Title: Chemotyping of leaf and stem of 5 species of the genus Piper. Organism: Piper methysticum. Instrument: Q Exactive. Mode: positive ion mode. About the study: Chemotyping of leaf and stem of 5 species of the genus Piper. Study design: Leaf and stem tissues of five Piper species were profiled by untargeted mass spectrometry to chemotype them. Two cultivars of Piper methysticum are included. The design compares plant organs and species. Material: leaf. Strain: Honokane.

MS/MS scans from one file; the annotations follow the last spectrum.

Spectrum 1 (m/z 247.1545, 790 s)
55.0187 13 C3H3O+
59.0500 27 C3H7O+
113.0602 100 C6H9O2+
117.0911 6 C6H13O2+
Spectrum 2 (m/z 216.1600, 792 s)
135.1171 14 C10H15+
152.1435 12 C10H18N+
153.1273 8 C10H17O+
163.1123 5 C11H15O+
170.1544 8 C10H20NO+
180.1381 6 C11H18NO+
181.1220 6 C11H17O2+
198.1491 100 C11H20NO2+
Spectrum 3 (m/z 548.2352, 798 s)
57.0707 5 C4H9+
71.0499 5 C4H7O+
85.0290 12 C4H5O2+
129.0551 7 C6H9O3+
149.0236 100 C8H5O3+
167.0342 13 C8H7O4+
223.0968 54 C12H15O4+
Spectrum 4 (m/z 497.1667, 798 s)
91.0548 8 C7H7+
105.0704 15 C8H9+
115.0394 10 C5H7O3+
115.0546 5 C9H7+
127.0394 4 C6H7O3+
185.0965 15 C13H13O+
213.0914 9 C14H13O2+
231.1020 14 C14H15O3+
249.1125 100 C14H17O4+
Spectrum 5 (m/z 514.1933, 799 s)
91.0548 5 C7H7+
105.0704 10 C8H9+
115.0394 6 C5H7O3+
185.0963 11 C13H13O+
213.0912 6 C14H13O2+
231.1018 11 C14H15O3+
249.1123 100 C14H17O4+
Spectrum 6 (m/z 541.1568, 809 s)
151.0393 38 C8H7O3+
175.0394 6 C10H7O3+
177.0550 53 C10H9O3+
243.0659 5 C14H11O4+
261.0761 13 C14H13O5+
275.0917 20 C15H15O5+
293.1024 100 C15H17O6+
Spectrum 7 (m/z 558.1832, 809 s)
151.0392 22 C8H7O3+
177.0548 35 C10H9O3+
261.0760 8 C14H13O5+
275.0916 15 C15H15O5+
293.1022 100 C15H17O6+
Spectrum 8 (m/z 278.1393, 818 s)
86.0607 17 C4H8NO+
96.0449 4 C5H6NO+
105.0704 55 C8H9+
114.0553 13 C5H8NO2+
128.0709 100 C6H10NO2+
129.0549 6 C6H9O3+
133.0650 24 C9H9O+
146.0813 24 C6H12NO3+
278.1389 66 C15H20NO4+ precursor

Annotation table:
1 (247.1545): Ion C12H23O5+, likely [M+H]+ of C12H22O5; structure open.
2 (216.1600): Ion C11H22NO3+, likely [M+H]+ of C11H21NO3; structure open.
Ranked candidates for C11H21NO3 [M+H]+: 11-amino-11-oxoundecanoic acid, NC(=O)CCCCCCCCCC(=O)O (in silico), p=19%; 11-amino-2-oxoundecanoic acid, NCCCCCCCCCC(=O)C(=O)O, p=3%; other, p=78%
3 (548.2352): Ion C24H38NO13+, likely [M+NH4]+ of C24H34O13; structure open.
4 (497.1667): Ion formula C23H29O12+; adduct and structure open.
5 (514.1933): Tentative composition C23H32NO12+.
6 (541.1568): Tentative composition C24H29O14+.
7 (558.1832): Ion C24H32NO14+, likely [M+NH4]+ of C24H28O14; structure open.
8 (278.1393): Ion formula C15H20NO4+; adduct and structure open.
